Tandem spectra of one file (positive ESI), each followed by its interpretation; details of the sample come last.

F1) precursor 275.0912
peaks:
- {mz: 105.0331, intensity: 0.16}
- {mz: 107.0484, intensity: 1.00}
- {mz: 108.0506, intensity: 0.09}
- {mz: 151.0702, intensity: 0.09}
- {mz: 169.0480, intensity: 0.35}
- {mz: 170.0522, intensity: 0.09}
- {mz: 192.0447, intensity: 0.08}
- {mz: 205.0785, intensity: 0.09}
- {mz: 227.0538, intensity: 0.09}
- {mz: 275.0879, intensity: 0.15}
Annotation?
The ion is C15H15O5+. RT 188 s.
Candidates for C15H14O5 [M+H]+, with the chance of each: phloretin, O=C(CCc1ccc(O)cc1)c1c(O)cc(O)cc1O 25%; other 75%
Fragment ions: 105.0331 C7H5O+; 107.0484 C7H7O+; 169.0480 C8H9O4+; 275.0879 C15H15O5+ (precursor)

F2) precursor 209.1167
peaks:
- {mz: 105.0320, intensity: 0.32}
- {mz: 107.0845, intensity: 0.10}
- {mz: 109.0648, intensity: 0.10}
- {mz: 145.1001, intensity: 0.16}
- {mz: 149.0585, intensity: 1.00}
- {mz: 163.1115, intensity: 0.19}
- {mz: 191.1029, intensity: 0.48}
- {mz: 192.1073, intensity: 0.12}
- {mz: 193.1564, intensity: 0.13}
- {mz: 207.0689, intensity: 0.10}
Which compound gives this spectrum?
The ion is C12H17O3+. RT 198 s.
Fragment ions: 105.0320 C7H5O+; 107.0845 C8H11+; 109.0648 C7H9O+; 145.1001 C11H13+ (CH2O2 + H2O lost); 149.0585 C9H9O2+ (C3H8O lost); 163.1115 C11H15O+ (CH2O2 lost)

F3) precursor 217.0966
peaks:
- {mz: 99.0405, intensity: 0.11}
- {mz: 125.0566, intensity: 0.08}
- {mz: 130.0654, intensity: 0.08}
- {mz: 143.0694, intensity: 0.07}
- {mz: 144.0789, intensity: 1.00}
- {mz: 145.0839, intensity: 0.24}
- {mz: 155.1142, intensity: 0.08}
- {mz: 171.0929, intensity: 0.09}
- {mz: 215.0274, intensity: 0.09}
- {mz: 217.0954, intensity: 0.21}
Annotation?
The ion is C12H13N2O2+. Class: Indoles and derivatives. RT 112 s.
Fragment ions: 130.0654 C9H8N+ (C3H5NO2 lost); 144.0789 C10H10N+ (C2H3NO2 lost); 217.0954 C12H13N2O2+ (precursor)

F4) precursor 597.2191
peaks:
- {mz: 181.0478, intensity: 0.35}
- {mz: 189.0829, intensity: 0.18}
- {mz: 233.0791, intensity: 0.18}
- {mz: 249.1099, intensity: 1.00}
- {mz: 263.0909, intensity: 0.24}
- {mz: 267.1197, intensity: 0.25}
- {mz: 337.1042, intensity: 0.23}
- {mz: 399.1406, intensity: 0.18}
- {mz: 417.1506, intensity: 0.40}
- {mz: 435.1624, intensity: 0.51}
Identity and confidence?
Likely formula C28H36O14 ([M+H]+, ion C28H37O14+). Class: Lignan glycosides. RT 170 s.
Fragment ions: 181.0478 C9H9O4+; 233.0791 C13H13O4+; 249.1099 C14H17O4+; 263.0909 C14H15O5+; 267.1197 C14H19O5+; 399.1406 C22H23O7+; 417.1506 C22H25O8+; 435.1624 C22H27O9+

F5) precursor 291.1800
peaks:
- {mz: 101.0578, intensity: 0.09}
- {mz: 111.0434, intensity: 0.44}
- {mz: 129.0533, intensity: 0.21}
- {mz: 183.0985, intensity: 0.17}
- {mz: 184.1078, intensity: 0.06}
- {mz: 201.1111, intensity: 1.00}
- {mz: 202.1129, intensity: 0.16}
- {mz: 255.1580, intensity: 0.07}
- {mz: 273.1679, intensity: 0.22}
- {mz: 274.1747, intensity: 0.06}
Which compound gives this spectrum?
Likely formula C14H26O6 ([M+H]+, ion C14H27O6+). RT 205 s.
Candidates for C14H26O6 [M+H]+, with the chance of each: bis(2-hydroxybutyl) hexanedioate, CCC(O)COC(=O)CCCCC(=O)OCC(O)CC 9%; bis(3-hydroxybutyl) hexanedioate, CC(O)CCOC(=O)CCCCC(=O)OCCC(C)O 8%; bis(3-hydroxy-2-methylpropyl) hexanedioate, CC(CO)COC(=O)CCCCC(=O)OCC(C)CO 3%; other 80%
Fragment ions: 101.0578 C5H9O2+; 111.0434 C6H7O2+; 129.0533 C6H9O3+; 201.1111 C10H17O4+ (C4H10O2 lost); 255.1580 C14H23O4+ (2 H2O lost); 273.1679 C14H25O5+ (H2O lost)

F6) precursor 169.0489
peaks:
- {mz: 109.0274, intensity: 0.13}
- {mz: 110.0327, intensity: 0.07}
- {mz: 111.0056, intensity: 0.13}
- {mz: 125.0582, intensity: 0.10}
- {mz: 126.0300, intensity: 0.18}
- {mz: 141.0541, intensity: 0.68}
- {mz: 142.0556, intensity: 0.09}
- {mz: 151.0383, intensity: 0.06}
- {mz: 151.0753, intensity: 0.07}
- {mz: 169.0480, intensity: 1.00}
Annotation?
The ion is C8H9O4+. RT 124 s.
Fragment ions: 109.0274 C6H5O2+ (C2H4O2 lost); 111.0056 C5H3O3+ (C3H6O lost); 125.0582 C7H9O2+ (CO2 lost); 141.0541 C7H9O3+ (CO lost); 151.0383 C8H7O3+ (H2O lost); 169.0480 C8H9O4+ (precursor)

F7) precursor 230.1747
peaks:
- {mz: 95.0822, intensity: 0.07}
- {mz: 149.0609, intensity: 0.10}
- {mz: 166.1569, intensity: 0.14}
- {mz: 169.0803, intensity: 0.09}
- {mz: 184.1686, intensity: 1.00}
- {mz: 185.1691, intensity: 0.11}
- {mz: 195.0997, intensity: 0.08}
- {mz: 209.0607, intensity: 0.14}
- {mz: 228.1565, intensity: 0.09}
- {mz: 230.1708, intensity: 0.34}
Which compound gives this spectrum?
The ion is C12H24NO3+. RT 158 s.
Fragment ions: 166.1569 C11H20N+ (CH2O2 + H2O lost); 184.1686 C11H22NO+ (CH2O2 lost)

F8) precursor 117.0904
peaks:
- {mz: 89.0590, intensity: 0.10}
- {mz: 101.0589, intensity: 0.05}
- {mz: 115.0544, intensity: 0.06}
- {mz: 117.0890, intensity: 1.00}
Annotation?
Likely formula C6H12O2 ([M+H]+, ion C6H13O2+). RT 204 s.
Candidates for C6H12O2 [M+H]+, with the chance of each: 2-Methylvaleric Acid, CCCC(C)C(=O)O 16%; Ethyl isobutyrate, CCOC(=O)C(C)C 9%; Butyl acetate, CCCCOC(C)=O 8%; Pentyl formate, CCCCCOC=O 6%; 4-Methylvaleric acid, CC(C)CCC(=O)O 6%; other 55%
Fragment ions: 89.0590 C4H9O2+ (C2H4 lost); 101.0589 C5H9O2+ (CH4 lost); 117.0890 C6H13O2+ (precursor)

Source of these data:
Species: Homo sapiens
Acquired on: maXis
Preparation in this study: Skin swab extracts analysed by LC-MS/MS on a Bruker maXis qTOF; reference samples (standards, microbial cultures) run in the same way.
Material: skin swab
Project: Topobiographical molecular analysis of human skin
